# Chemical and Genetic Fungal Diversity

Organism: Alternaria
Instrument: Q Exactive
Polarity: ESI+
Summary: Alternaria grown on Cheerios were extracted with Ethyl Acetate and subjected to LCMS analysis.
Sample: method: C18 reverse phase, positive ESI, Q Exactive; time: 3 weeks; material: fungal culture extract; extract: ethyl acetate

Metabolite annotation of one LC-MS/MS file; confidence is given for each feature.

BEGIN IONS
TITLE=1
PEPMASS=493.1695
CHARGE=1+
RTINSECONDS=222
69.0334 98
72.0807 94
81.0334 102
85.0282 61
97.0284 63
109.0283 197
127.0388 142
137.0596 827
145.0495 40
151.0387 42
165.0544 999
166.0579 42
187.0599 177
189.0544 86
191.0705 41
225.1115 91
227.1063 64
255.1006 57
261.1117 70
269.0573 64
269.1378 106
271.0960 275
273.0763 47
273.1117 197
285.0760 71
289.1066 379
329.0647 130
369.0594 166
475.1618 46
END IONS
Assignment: Ion formula C24H29O11+; adduct and structure open.
Assigned peaks: 329.0647 C17H13O7+; 289.1066 C16H17O5+; 285.0760 C16H13O5+; 273.1117 C16H17O4+; 273.0763 C15H13O5+; 271.0960 C16H15O4+; 269.1378 C14H21O5+; 261.1117 C15H17O4+; 255.1006 C16H15O3+; 227.1063 C15H15O2+; 225.1115 C12H17O4+; 191.0705 C11H11O3+; 189.0544 C11H9O3+; 187.0599 C8H11O5+; 165.0544 C9H9O3+; 151.0387 C8H7O3+; 145.0495 C6H9O4+; 137.0596 C8H9O2+; 127.0388 C6H7O3+; 109.0283 C6H5O2+; 97.0284 C5H5O2+; 85.0282 C4H5O2+; 81.0334 C5H5O+; 69.0334 C4H5O+

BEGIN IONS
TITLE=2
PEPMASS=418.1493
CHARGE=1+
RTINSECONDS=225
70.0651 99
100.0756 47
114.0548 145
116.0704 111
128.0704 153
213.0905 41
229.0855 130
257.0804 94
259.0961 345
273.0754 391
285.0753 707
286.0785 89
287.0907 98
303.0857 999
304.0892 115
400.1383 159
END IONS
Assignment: Likely formula C21H23NO8 ([M+H]+, ion C21H24NO8+).
Assigned peaks: 400.1383 C21H22NO7+ loss of H2O; 303.0857 C16H15O6+; 287.0907 C16H15O5+; 285.0753 C16H13O5+; 273.0754 C15H13O5+; 259.0961 C15H15O4+; 257.0804 C15H13O4+; 229.0855 C14H13O3+; 213.0905 C14H13O2+; 128.0704 C6H10NO2+; 116.0704 C5H10NO2+; 114.0548 C5H8NO2+; 100.0756 C5H10NO+; 70.0651 C4H8N+

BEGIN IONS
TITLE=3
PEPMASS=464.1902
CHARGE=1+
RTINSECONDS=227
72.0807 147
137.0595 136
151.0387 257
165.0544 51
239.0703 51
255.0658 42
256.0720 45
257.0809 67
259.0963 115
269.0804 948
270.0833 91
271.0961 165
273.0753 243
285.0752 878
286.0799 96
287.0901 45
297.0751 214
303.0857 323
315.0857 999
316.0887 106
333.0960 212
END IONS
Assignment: Likely formula C23H26O9 ([M+NH4]+, ion C23H30NO9+).
Assigned peaks: 333.0960 C17H17O7+; 315.0857 C17H15O6+; 303.0857 C16H15O6+; 287.0901 C16H15O5+; 285.0752 C16H13O5+; 273.0753 C15H13O5+; 271.0961 C16H15O4+; 269.0804 C16H13O4+; 259.0963 C15H15O4+; 257.0809 C15H13O4+; 239.0703 C15H11O3+; 165.0544 C9H9O3+; 151.0387 C8H7O3+; 137.0595 C8H9O2+

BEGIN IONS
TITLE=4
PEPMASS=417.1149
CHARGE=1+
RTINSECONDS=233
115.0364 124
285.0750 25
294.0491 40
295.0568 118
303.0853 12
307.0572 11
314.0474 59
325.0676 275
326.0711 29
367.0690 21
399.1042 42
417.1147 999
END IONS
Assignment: Likely formula C19H22O9 ([M+Na]+, ion C19H22NaO9+). Likely class: Benzene and substituted derivatives.
Assigned peaks: 417.1147 C19H22NaO9+ precursor; 399.1042 C19H20NaO8+ loss of H2O; 325.0676 C16H14NaO6+ loss of C3H8O3; 303.0853 C16H15O6+; 295.0568 C15H12NaO5+; 285.0750 C16H13O5+; 115.0364 C3H8NaO3+
Structure candidates for C19H22O9 [M+Na]+, most likely first: COc1cc(O)c(Oc2cc(C)cc(O)c2C(=O)OCC(O)CO)c(CO)c1 (in silico) 0.10; other 0.90

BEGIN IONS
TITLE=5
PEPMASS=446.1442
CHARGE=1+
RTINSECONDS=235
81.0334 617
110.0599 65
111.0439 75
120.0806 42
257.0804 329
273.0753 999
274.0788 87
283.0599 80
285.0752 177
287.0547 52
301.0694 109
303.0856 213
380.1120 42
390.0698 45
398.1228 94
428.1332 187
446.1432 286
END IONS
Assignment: Ion formula probably C22H24NO9+.
Assigned peaks: 446.1432 C22H24NO9+ precursor; 428.1332 C22H22NO8+ loss of H2O; 398.1228 C21H20NO7+ loss of CH4O2; 380.1120 C21H18NO6+ loss of CH6O3; 303.0856 C16H15O6+; 301.0694 C16H13O6+; 287.0547 C15H11O6+; 285.0752 C16H13O5+; 283.0599 C16H11O5+; 273.0753 C15H13O5+; 257.0804 C15H13O4+; 120.0806 C8H10N+; 111.0439 C6H7O2+; 110.0599 C6H8NO+; 81.0334 C5H5O+

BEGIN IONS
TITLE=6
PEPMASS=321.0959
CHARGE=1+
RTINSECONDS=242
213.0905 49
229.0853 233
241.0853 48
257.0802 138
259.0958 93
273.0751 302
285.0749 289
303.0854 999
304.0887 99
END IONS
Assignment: [M+H]+ of C16H16O7. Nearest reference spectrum barceloneic acid A, COc1cc(O)c(Oc2cc(C)cc(O)c2C(=O)O)c(CO)c1; the fit is partial, so an isomer is as likely. Class: Benzene and substituted derivatives.
Assigned peaks: 303.0854 C16H15O6+ loss of H2O; 285.0749 C16H13O5+ loss of 2 H2O; 273.0751 C15H13O5+ loss of CH4O2; 259.0958 C15H15O4+ loss of CH2O3; 257.0802 C15H13O4+ loss of CH2O2 + H2O; 241.0853 C15H13O3+ loss of CH4O4; 229.0853 C14H13O3+ loss of C2H4O4; 213.0905 C14H13O2+

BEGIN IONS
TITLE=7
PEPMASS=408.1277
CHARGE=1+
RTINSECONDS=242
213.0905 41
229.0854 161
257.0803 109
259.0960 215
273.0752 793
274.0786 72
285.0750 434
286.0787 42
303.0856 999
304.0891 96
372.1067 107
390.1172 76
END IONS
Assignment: Likely formula C19H21NO9 ([M+H]+, ion C19H22NO9+). Likely class: Benzene and substituted derivatives.
Assigned peaks: 390.1172 C19H20NO8+ loss of H2O; 372.1067 C19H18NO7+ loss of 2 H2O; 303.0856 C16H15O6+; 285.0750 C16H13O5+; 273.0752 C15H13O5+; 259.0960 C15H15O4+; 257.0803 C15H13O4+; 229.0854 C14H13O3+; 213.0905 C14H13O2+
Structure candidates for C19H21NO9 [M+H]+, most likely first: COc1cc(O)c(Oc2cc(C)cc(O)c2C(=O)NC(CO)C(=O)O)c(CO)c1 (in silico) 0.20; other 0.80

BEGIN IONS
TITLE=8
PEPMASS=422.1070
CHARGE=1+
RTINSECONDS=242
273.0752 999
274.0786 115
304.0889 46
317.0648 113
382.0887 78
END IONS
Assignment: Ion formula C19H20NO10+; adduct and structure open. Likely class: Benzene and substituted derivatives.
Assigned peaks: 317.0648 C16H13O7+; 273.0752 C15H13O5+
